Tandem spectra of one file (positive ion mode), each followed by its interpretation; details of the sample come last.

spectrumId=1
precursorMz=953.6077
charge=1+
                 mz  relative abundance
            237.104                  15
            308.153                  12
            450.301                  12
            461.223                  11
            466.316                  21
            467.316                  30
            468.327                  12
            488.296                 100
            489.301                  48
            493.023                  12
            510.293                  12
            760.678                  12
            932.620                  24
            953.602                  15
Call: The ion is C52H86N2NaO12+. Eluted at 306 s.

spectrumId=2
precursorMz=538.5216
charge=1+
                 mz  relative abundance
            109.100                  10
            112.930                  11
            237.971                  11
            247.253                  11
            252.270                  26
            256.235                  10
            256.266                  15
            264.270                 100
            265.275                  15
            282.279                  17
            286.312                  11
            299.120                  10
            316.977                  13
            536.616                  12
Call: ceramide; Cer 18:1;O2/16:0; C34H67NO3; [M+H]+. Eluted at 494 s.
Annotated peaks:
- 286.312 = C18H40NO+
- 282.279 = C18H36NO+
- 264.270 = C18H34N+
- 252.270 = C17H34N+

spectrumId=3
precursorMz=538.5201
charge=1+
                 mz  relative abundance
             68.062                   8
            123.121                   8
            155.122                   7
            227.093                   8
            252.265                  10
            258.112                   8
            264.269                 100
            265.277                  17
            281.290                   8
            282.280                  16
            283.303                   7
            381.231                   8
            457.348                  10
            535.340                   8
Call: [M+H]+ of Cer 18:1;O2/16:0, C34H67NO3 (rule-based lipid annotation). Double-bond positions are not determined. Eluted at 496 s.
Annotated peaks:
- 282.280 = C18H36NO+
- 264.269 = C18H34N+

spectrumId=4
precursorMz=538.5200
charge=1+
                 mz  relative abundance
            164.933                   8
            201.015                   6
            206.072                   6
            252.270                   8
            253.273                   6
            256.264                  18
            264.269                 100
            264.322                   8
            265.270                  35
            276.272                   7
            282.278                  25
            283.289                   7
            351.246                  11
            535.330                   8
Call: Lipid: Cer 18:1;O2/16:0 (C34H67NO3, [M+H]+). Eluted at 510 s.
Annotated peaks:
- 282.278 = C18H36NO+
- 264.269 = C18H34N+
- 256.264 = C16H34NO+
- 252.270 = C17H34N+

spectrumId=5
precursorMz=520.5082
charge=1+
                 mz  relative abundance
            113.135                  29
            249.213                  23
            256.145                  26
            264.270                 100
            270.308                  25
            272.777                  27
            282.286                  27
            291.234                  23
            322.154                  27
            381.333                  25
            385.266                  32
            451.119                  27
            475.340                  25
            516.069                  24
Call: [M+H-H2O]+ of Cer 18:1;O2/16:0, C34H67NO3 (rule-based lipid annotation). Eluted at 517 s.
Annotated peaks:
- 264.270 = C18H34N+

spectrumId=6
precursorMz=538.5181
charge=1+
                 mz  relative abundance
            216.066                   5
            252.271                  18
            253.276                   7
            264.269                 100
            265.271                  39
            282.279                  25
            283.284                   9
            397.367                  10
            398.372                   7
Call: Lipid: Cer 18:1;O2/16:0 (C34H67NO3, [M+H]+). Eluted at 543 s.
Annotated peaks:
- 397.367 = C25H49O3+
- 282.279 = C18H36NO+
- 264.269 = C18H34N+

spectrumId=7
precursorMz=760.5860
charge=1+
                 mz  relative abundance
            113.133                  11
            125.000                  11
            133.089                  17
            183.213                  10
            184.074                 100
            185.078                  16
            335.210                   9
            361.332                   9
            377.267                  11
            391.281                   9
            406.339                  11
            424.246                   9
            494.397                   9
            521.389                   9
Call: [M+H]+ of PC 34:1, C42H82NO8P (rule-based lipid annotation). Eluted at 553 s.
Annotated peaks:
- 494.397 = C26H57NO5P+
- 424.246 = C19H39NO7P+
- 391.281 = C24H39O4+
- 377.267 = C23H37O4+
- 361.332 = C21H45O4+
- 184.074 = C5H15NO4P+
- 125.000 = C2H6O4P+
- 113.133 = C8H17+

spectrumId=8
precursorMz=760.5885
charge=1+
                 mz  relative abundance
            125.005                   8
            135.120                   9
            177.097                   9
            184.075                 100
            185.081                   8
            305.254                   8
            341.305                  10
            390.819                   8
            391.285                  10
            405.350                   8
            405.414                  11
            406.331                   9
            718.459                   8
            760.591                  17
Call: Lipid: PC 34:1 (C42H82NO8P, [M+H]+). Eluted at 557 s.
Annotated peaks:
- 760.591 = C42H83NO8P+ precursor
- 406.331 = C25H44NO3+
- 391.285 = C24H39O4+
- 341.305 = C21H41O3+
- 184.075 = C12H10NO+

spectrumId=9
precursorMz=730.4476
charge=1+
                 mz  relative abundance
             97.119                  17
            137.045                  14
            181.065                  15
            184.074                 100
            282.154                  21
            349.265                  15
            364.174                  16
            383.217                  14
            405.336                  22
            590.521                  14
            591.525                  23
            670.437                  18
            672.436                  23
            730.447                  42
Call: Formula only (level 4): ion C41H65NO8P+; adduct uncertain. Eluted at 589 s.
Annotated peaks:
- 730.447 = C41H65NO8P+ precursor
- 672.436 = C39H63NO6P+ (C2H2O2 lost)
- 670.437 = C40H63O6P+•
- 405.336 = C26H45O3+
- 383.217 = C17H36O7P+
- 181.065 = C13H9O+
- 137.045 = C4H9O5+

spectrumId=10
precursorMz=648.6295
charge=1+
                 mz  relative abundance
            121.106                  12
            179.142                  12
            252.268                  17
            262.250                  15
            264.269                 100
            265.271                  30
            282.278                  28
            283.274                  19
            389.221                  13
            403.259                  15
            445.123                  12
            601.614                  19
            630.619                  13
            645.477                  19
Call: Fragments are those of a ceramide. Mass fits Cer 18:1;O2/24:1, C42H81NO3, as [M+H]+. Eluted at 662 s.
Annotated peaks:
- 630.619 = C42H80NO2+ (H2O lost)
- 282.278 = C18H36NO+
- 264.269 = C18H34N+
- 252.268 = C17H34N+
- 179.142 = C12H19O+

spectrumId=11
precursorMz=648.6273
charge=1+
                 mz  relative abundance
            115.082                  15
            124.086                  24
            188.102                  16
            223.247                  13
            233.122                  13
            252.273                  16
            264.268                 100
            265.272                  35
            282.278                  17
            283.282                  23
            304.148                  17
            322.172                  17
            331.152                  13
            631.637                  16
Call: ceramide; Cer 18:1;O2/24:1; C42H81NO3; [M+H]+. Double-bond positions are not determined. Eluted at 694 s.
Annotated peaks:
- 282.278 = C18H36NO+
- 264.268 = C18H34N+

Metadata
Organism: Pseudomonas aeruginosa
Acquired on: maXis
Sample: treatment: no bicarbonate (control); strain: PAO1
Title: Bicarbonate and Pseudomonas 3D
